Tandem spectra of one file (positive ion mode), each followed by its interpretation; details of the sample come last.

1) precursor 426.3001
81.0700 2 C6H9+, 95.0855 2 C7H11+, 107.0856 4 C8H11+, 109.0647 3 C7H9O+, 109.1010 3 C8H13+, 111.0803 2 C7H11O+, 114.0912 5 C6H12NO+, 119.0856 3 C9H11+, 121.0648 2 C8H9O+, 121.1013 2 C9H13+, 123.0804 3 C8H11O+, 124.1120 2 C8H14N+, 126.1276 6 C8H16N+, 133.1011 2 C10H13+, 135.0803 5 C9H11O+, 145.1012 2 C11H13+, 147.0801 2 C10H11O+, 149.0961 2 C10H13O+, 161.0961 4 C11H13O+, 175.1118 9 C12H15O+, 191.1067 2 C12H15O2+, 265.1588 10 C19H21O+, 283.1691 8 C19H23O2+, 317.1759 2, 345.1685 3, 345.2066 3, 349.1650 2, 363.1810 5, 373.1581 3, 373.2067 3, 377.1600 3, 391.1708 7, 391.2126 3, 408.2895 21 C27H38NO2+ (H2O lost), 409.1841 3, 426.3005 100 C27H40NO3+ (precursor)
-> The ion is C27H40NO3+. Elutes at 462 s.

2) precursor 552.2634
87.0442 28 C4H7O2+, 95.0489 7 C6H7O+, 95.0855 11 C7H11+, 105.0700 8 C8H9+, 107.0854 10 C8H11+, 109.1012 9 C8H13+, 119.0855 9 C9H11+, 121.0648 10 C8H9O+, 121.1009 9 C9H13+, 123.0803 8 C8H11O+, 123.1163 8 C9H15+, 131.0853 8 C10H11+, 133.1008 9 C10H13+, 135.0802 8 C9H11O+, 145.1010 9 C11H13+, 147.0803 10 C10H11O+, 149.0967 7 C10H13O+, 153.0912 8 C9H13O2+, 155.0703 100 C8H11O3+, 158.1538 22 C9H20NO+, 161.0959 9 C11H13O+, 161.1322 8 C12H17+, 165.0908 8 C10H13O2+, 169.0857 7 C9H13O3+, 173.0805 25 C8H13O4+, 173.0952 8 C12H13O+, 175.1115 10 C12H15O+, 191.0911 9 C8H15O5+, 191.1064 7 C12H15O2+, 201.1269 7 C14H17O+, 217.1228 8 C14H17O2+, 219.1379 7 C14H19O2+, 241.1064 10 C12H17O5+, 259.1172 30 C12H19O6+, 345.1545 13 C16H25O8+, 517.2452 15
-> The ion is C24H42NO13+. Likely class: Carboxylic acids and derivatives. Elutes at 488 s.

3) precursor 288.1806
76.0395 100 C2H6NO2+, 79.0543 11 C6H7+, 81.0700 32 C6H9+, 83.0856 17 C6H11+, 85.0648 6 C5H9O+, 93.0699 24 C7H9+, 95.0855 32 C7H11+, 97.0649 9 C6H9O+, 107.0491 8 C7H7O+, 107.0855 22 C8H11+, 109.1012 22 C8H13+, 111.0802 6 C7H11O+, 119.0853 5 C9H11+, 121.1010 11 C9H13+, 123.1163 5 C9H15+, 133.1010 6 C10H13+, 137.1324 9 C10H17+, 149.1325 83 C11H17+, 155.1432 7 C10H19O+, 159.1168 7 C12H15+, 162.0394 5 C5H8NO5+, 167.1430 22 C11H19O+, 177.1273 30 C12H17O+, 185.1533 5 C11H21O2+, 189.1638 10, 206.1540 7 C13H20NO+ (CH6O4 lost), 217.1585 7, 224.1648 6 C13H22NO2+ (CH2O2 + H2O lost), 228.1960 17, 235.1690 8, 242.1753 18 C13H24NO3+ (CH2O2 lost), 247.1317 8, 252.1595 13 C14H22NO3+ (2 H2O lost), 253.1800 14, 270.1706 23 C14H24NO4+ (H2O lost), 288.1836 30 C14H26NO5+ (precursor)
-> Ion C14H26NO5+, likely [M+H]+ of C14H25NO5; structure open. Likely class: Carboxylic acids and derivatives. Elutes at 467 s.

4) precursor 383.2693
95.0492 5 C6H7O+, 107.0855 3, 111.0440 3, 119.0491 21 C8H7O+, 123.0799 2, 125.0962 2, 179.1067 6 C11H15O2+, 181.0857 4, 192.1382 100 C12H18NO+, 199.0962 14
-> The ion is C24H35N2O2+. Likely class: Benzene and substituted derivatives. Elutes at 472 s.

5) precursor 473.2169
93.0698 15 C7H9+, 95.0854 20 C7H11+, 107.0858 24 C8H11+, 109.0650 16 C7H9O+, 119.0854 27 C9H11+, 121.1013 19 C9H13+, 123.0804 15 C8H11O+, 133.1012 16 C10H13+, 135.0806 16 C9H11O+, 145.1012 15 C11H13+, 149.0960 17 C10H13O+, 157.1013 14 C12H13+, 159.0803 14 C11H11O+, 159.1168 18 C12H15+, 161.0961 21 C11H13O+, 173.0964 15 C12H13O+, 175.1116 15 C12H15O+, 177.0909 14 C11H13O2+, 187.1118 14 C13H15O+, 189.0910 15 C12H13O2+, 191.1066 14 C12H15O2+, 223.1130 20, 225.1270 15 C16H17O+, 251.1431 23 C18H19O+, 253.1221 20 C17H17O2+, 279.1383 29 C19H19O2+, 325.1428 22 C20H21O4+, 339.1595 22 C21H23O4+, 367.1906 19 C23H27O4+, 377.1752 16 C24H25O4+ (C2H8O4 lost), 381.1657 19, 395.1858 32 C24H27O5+ (C2H6O3 lost), 423.1803 45 C25H27O6+ (CH6O2 lost), 437.1950 16 C26H29O6+ (2 H2O lost), 455.2003 40, 473.2145 100 C26H33O8+ (precursor)
-> The ion is C26H33O8+. Elutes at 449 s.

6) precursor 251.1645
81.0701 21 C6H9+, 85.0649 16, 93.0699 16 C7H9+, 95.0855 21 C7H11+, 99.0441 12, 105.0697 17 C8H9+, 107.0855 25 C8H11+, 109.0646 12 C7H9O+, 109.1012 23 C8H13+, 119.0855 18 C9H11+, 121.1010 21 C9H13+, 123.0805 14 C8H11O+, 131.0852 20 C10H11+, 133.1011 20 C10H13+, 135.0804 17 C9H11O+, 145.1010 23 C11H13+, 147.1167 27 C11H15+, 149.0960 20 C10H13O+, 159.1167 25 C12H15+ (C3H8O3 lost), 161.1324 13 C12H17+ (C3H6O3 lost), 163.1118 21 C11H15O+ (C4H8O2 lost), 173.1324 23 C13H17+ (C2H6O3 lost), 175.1116 15 C12H15O+ (C3H8O2 lost), 177.0912 12 C11H13O2+ (C4H10O lost), 181.0858 100, 187.1479 28 C14H19+ (CH2O2 + H2O lost), 191.1066 30 C12H15O2+ (C3H8O lost), 191.1432 21 C13H19O+ (C2H4O2 lost), 193.1219 13 C12H17O2+ (C3H6O lost), 197.0799 16, 205.1227 25, 205.1586 77 C14H21O+ (CH2O2 lost), 215.1430 19 C15H19O+ (2 H2O lost), 233.1179 28, 233.1535 66 C15H21O2+ (H2O lost), 251.1640 90 C15H23O3+ (precursor)
-> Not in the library, but it fragments like Damsin (C=C1C(=O)OC2C1CCC(C)C1CCC(=O)C12C) offset by +2.0157 = +H2. That gives C15H22O3 ([M+H]+). The formula is firmer than the structure. Elutes at 452 s.

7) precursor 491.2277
81.0699 10 C6H9+, 95.0856 12 C7H11+, 105.0700 12 C8H9+, 107.0855 13 C8H11+, 109.0649 14 C7H9O+, 109.1011 10 C8H13+, 119.0854 13 C9H11+, 123.0800 12 C8H11O+, 133.1012 11 C10H13+, 145.1013 11 C11H13+, 147.0806 12 C10H11O+, 149.0961 15 C10H13O+, 151.0754 11 C9H11O2+, 161.0961 11 C11H13O+, 171.1169 10 C13H15+, 173.0586 13, 175.0757 12 C11H11O2+, 175.1117 14 C12H15O+, 189.0907 11 C12H13O2+, 225.0926 18, 251.1071 32 C17H15O2+, 253.0855 13 C16H13O3+, 269.1178 10 C17H17O3+, 279.1010 11, 293.1537 20 C20H21O2+, 321.1485 23, 339.1601 22, 349.1425 10, 357.1712 10, 367.1537 46, 385.1644 42 C22H25O6+, 409.1964 14, 427.2105 10 C25H31O6+ (CH2O2 + H2O lost), 455.2007 29, 473.2157 100 C26H33O8+ (H2O lost), 491.2225 49 C26H35O9+ (precursor)
-> The ion is C26H35O9+. Elutes at 452 s.

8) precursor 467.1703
81.0701 3, 95.0855 3, 109.0647 3, 119.0854 6 C9H11+, 123.0440 5 C7H7O2+, 137.0594 5 C8H9O2+, 147.0440 13 C9H7O2+, 149.0961 5 C10H13O+, 165.0546 100 C9H9O3+, 173.0957 3, 177.0549 8 C10H9O3+, 179.0338 29 C9H7O4+, 179.0701 5 C10H11O3+, 189.0545 5 C11H9O3+, 197.0446 11 C9H9O5+, 231.1013 7 C14H15O3+, 237.0905 4 C16H13O2+, 241.0856 3, 243.1018 9 C15H15O3+, 253.0859 3, 255.1013 20 C16H15O3+, 257.1170 8 C16H17O3+, 267.1018 10 C17H15O3+, 269.1169 5 C17H17O3+, 271.1328 9 C17H19O3+, 273.1114 6 C16H17O4+, 279.1016 7 C18H15O3+, 285.1120 16 C17H17O4+, 297.1125 6 C18H17O4+, 389.1368 6, 407.1474 14, 421.1660 3, 431.1479 17 C26H23O6+ (2 H2O lost), 432.2091 5, 449.1594 27 C26H25O7+ (H2O lost), 449.2322 6
-> The ion is C26H27O8+. Elutes at 447 s.

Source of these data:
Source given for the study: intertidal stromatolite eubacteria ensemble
MS platform: Q Exactive
Method: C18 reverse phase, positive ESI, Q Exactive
Setting: stromatolite barrage pool
Material: pool water (dissolved organic matter)
Extract: methanol (100%)
Site: S4
Title: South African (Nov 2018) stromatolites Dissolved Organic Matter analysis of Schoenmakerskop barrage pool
